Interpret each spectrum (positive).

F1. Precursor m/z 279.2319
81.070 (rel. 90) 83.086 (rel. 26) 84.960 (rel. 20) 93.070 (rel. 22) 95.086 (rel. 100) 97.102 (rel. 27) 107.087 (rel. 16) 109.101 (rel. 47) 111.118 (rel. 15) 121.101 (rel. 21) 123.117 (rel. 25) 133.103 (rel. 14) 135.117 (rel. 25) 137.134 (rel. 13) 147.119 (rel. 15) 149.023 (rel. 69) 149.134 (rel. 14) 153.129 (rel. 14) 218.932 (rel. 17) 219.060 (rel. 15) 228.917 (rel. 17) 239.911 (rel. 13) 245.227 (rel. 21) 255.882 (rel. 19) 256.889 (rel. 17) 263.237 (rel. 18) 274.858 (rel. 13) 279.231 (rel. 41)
Ion formula C18H31O2+; adduct and structure open. Retention 482 s.
Fragment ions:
279.231 precursor
149.134 C11H17+ (C7H14O2 lost)
137.134 C10H17+ (C8H14O2 lost)
135.117 C10H15+ (C8H16O2 lost)
133.103 C10H13+ (C8H18O2 lost)
123.117 C9H15+ (C9H16O2 lost)
121.101 C9H13+ (C9H18O2 lost)
111.118 C8H15+ (C10H16O2 lost)
109.101 C8H13+ (C10H18O2 lost)
107.087 C8H11+ (C10H20O2 lost)
97.102 C7H13+ (C11H18O2 lost)
95.086 C7H11+ (C11H20O2 lost)
93.070 C7H9+ (C11H22O2 lost)
83.086 C6H11+ (C12H20O2 lost)
81.070 C6H9+ (C12H22O2 lost)

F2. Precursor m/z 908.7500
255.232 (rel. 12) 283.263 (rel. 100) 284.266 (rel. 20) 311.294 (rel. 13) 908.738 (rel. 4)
Unknown. Retention 459 s.

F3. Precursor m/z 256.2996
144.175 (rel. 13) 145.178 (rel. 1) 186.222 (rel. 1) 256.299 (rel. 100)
Ion formula C17H38N+; adduct and structure open. Likely class: Organonitrogen compounds. Retention 465 s.
Fragment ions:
256.299 precursor
186.222 C12H28N+ (C5H10 lost)
144.175 C9H22N+ (C8H16 lost)

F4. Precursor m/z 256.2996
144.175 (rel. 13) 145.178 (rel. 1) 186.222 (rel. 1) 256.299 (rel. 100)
Ion formula C17H38N+; adduct and structure open. Likely class: Organonitrogen compounds. Retention 460 s.
Fragment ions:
256.299 precursor
186.222 C12H28N+ (C5H10 lost)
144.175 C9H22N+ (C8H16 lost)

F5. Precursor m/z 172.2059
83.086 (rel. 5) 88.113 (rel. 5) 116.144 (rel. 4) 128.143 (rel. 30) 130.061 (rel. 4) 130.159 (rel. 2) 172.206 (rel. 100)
Ion C11H26N+, likely [M+H]+ of C11H25N; structure open. Likely class: Organonitrogen compounds. Retention 460 s.
Fragment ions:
172.206 precursor
130.159 C8H20N+ (C3H6 lost)
128.143 C8H18N+ (C3H8 lost)
116.144 C7H18N+ (C4H8 lost)
88.113 C5H14N+ (C6H12 lost)
83.086 C6H11+ (C5H15N lost)

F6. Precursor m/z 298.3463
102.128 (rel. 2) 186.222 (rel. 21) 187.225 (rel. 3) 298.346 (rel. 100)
Ion formula C20H44N+; adduct and structure open. Retention 451 s.
Fragment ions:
298.346 precursor
186.222 C12H28N+ (C8H16 lost)
102.128 C6H16N+ (C14H28 lost)

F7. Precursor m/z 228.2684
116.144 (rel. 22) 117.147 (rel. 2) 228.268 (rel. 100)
Ion formula C15H34N+; adduct and structure open. Likely class: Organonitrogen compounds. Retention 458 s.
Fragment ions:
228.268 precursor
116.144 C7H18N+ (C8H16 lost)

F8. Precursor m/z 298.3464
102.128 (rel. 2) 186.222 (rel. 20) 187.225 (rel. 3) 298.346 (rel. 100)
Ion formula C20H44N+; adduct and structure open. Retention 456 s.
Fragment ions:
298.346 precursor
186.222 C12H28N+ (C8H16 lost)
102.128 C6H16N+ (C14H28 lost)

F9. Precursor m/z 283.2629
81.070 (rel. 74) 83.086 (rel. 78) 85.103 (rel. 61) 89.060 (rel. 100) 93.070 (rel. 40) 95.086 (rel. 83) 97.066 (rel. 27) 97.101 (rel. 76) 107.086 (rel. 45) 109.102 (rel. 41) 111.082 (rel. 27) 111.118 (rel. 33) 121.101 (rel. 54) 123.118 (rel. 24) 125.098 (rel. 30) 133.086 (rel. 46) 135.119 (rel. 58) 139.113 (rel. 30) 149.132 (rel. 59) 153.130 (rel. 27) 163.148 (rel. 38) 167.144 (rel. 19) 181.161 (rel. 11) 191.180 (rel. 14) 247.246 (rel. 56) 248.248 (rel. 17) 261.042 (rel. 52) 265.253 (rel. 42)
Ion formula C18H35O2+; adduct and structure open. Retention 491 s.
Fragment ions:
265.253 C18H33O+ (H2O lost)
167.144 C11H19O+ (C7H16O lost)
149.132 C11H17+ (C7H18O2 lost)
139.113 C9H15O+ (C9H20O lost)
135.119 C10H15+ (C8H20O2 lost)
125.098 C8H13O+ (C10H22O lost)
123.118 C9H15+ (C9H20O2 lost)
121.101 C9H13+ (C9H22O2 lost)
111.118 C8H15+ (C10H20O2 lost)
111.082 C7H11O+ (C11H24O lost)
109.102 C8H13+ (C10H22O2 lost)
107.086 C8H11+ (C10H24O2 lost)
97.101 C7H13+ (C11H22O2 lost)
97.066 C6H9O+ (C12H26O lost)
95.086 C7H11+ (C11H24O2 lost)
93.070 C7H9+ (C11H26O2 lost)
85.103 C6H13+ (C12H22O2 lost)
83.086 C6H11+
81.070 C6H9+

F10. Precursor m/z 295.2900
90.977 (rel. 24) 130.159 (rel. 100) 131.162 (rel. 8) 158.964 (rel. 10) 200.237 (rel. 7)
No annotation. Retention 463 s.

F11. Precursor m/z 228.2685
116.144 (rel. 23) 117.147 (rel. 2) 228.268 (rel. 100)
Ion formula C15H34N+; adduct and structure open. Likely class: Organonitrogen compounds. Retention 452 s.
Fragment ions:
228.268 precursor
116.144 C7H18N+ (C8H16 lost)

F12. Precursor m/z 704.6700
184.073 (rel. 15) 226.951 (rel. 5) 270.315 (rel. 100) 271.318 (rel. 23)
Unassigned. Retention 463 s.

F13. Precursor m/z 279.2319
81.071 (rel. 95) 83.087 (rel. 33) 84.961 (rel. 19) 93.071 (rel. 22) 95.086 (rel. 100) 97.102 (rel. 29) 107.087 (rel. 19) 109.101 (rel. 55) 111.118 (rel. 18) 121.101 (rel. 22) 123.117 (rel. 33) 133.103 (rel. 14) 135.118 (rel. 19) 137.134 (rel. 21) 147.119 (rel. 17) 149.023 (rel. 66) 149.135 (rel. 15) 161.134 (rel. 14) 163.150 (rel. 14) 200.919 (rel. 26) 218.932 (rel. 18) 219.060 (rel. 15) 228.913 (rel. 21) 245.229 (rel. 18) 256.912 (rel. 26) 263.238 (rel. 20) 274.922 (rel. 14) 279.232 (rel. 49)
Ion formula C18H31O2+; adduct and structure open. Retention 487 s.
Fragment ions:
279.232 precursor
161.134 C12H17+ (C6H14O2 lost)
135.118 C10H15+ (C8H16O2 lost)
133.103 C10H13+ (C8H18O2 lost)
123.117 C9H15+ (C9H16O2 lost)
121.101 C9H13+ (C9H18O2 lost)
111.118 C8H15+ (C10H16O2 lost)
109.101 C8H13+ (C10H18O2 lost)
107.087 C8H11+ (C10H20O2 lost)
97.102 C7H13+ (C11H18O2 lost)
95.086 C7H11+ (C11H20O2 lost)
93.071 C7H9+ (C11H22O2 lost)
83.087 C6H11+ (C12H20O2 lost)
81.071 C6H9+ (C12H22O2 lost)

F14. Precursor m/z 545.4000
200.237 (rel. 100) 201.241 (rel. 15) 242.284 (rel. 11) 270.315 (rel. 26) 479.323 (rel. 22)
No confident match or formula. Retention 461 s.

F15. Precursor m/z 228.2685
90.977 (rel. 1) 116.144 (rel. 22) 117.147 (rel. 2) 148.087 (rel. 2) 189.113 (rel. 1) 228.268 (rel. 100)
Ion formula C15H34N+; adduct and structure open. Retention 463 s.
Fragment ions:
228.268 precursor
116.144 C7H18N+ (C8H16 lost)

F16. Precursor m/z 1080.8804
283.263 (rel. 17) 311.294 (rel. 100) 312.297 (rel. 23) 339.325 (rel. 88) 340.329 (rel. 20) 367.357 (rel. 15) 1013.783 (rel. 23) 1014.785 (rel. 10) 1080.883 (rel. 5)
No confident match or formula. Retention 455 s.

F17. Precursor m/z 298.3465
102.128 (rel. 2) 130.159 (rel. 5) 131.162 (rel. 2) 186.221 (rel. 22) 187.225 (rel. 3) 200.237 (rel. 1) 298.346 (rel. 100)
Ion formula C20H44N+; adduct and structure open. Likely class: Organonitrogen compounds. Retention 462 s.
Fragment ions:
298.346 precursor
200.237 C13H30N+ (C7H14 lost)
186.221 C12H28N+ (C8H16 lost)
130.159 C8H20N+ (C12H24 lost)
102.128 C6H16N+ (C14H28 lost)

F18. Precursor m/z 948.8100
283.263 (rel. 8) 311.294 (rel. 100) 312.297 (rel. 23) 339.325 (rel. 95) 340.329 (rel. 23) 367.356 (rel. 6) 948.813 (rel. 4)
No confident match or formula. Retention 455 s.

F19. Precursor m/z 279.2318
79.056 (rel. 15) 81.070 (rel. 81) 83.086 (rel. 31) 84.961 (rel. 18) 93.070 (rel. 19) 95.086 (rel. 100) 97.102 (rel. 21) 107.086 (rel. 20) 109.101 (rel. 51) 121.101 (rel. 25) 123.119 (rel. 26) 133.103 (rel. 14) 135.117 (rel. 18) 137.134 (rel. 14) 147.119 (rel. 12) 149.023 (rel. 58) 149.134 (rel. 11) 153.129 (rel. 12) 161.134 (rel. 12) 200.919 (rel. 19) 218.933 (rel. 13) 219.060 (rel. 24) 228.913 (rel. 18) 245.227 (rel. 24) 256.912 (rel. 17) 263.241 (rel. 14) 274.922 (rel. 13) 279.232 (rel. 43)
Ion formula C18H31O2+; adduct and structure open. Retention 493 s.
Fragment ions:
279.232 precursor
161.134 C12H17+ (C6H14O2 lost)
149.134 C11H17+ (C7H14O2 lost)
147.119 C11H15+ (C7H16O2 lost)
135.117 C10H15+ (C8H16O2 lost)
133.103 C10H13+ (C8H18O2 lost)
123.119 C9H15+ (C9H16O2 lost)
121.101 C9H13+ (C9H18O2 lost)
109.101 C8H13+ (C10H18O2 lost)
107.086 C8H11+ (C10H20O2 lost)
97.102 C7H13+ (C11H18O2 lost)
95.086 C7H11+ (C11H20O2 lost)
93.070 C7H9+ (C11H22O2 lost)
83.086 C6H11+ (C12H20O2 lost)
81.070 C6H9+ (C12H22O2 lost)
79.056 C6H7+

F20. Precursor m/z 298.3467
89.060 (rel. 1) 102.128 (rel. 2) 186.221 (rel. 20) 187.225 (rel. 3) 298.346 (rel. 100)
Ion formula C20H44N+; adduct and structure open. Likely class: Organonitrogen compounds. Retention 467 s.
Fragment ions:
298.346 precursor
186.221 C12H28N+ (C8H16 lost)
102.128 C6H16N+ (C14H28 lost)

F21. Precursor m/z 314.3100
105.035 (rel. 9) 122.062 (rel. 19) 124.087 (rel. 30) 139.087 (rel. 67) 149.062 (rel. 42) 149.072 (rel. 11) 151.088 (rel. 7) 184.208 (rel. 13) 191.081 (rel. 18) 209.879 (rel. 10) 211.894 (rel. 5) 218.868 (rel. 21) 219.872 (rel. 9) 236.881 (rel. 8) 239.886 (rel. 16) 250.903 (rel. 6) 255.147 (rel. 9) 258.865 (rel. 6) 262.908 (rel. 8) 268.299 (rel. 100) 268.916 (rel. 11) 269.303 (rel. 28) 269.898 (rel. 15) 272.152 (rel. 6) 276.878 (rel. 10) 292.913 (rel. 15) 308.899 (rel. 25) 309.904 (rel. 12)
No annotation. Retention 466 s.

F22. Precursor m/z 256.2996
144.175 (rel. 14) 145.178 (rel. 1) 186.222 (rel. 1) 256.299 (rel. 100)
Ion formula C17H38N+; adduct and structure open. Likely class: Organonitrogen compounds. Retention 454 s.
Fragment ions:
256.299 precursor
186.222 C12H28N+ (C5H10 lost)
144.175 C9H22N+ (C8H16 lost)

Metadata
MS platform: Q Exactive
This injection: run type: blank
Dataset: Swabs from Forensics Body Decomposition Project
Keywords: Corpse, Swab, Decomposition
Repository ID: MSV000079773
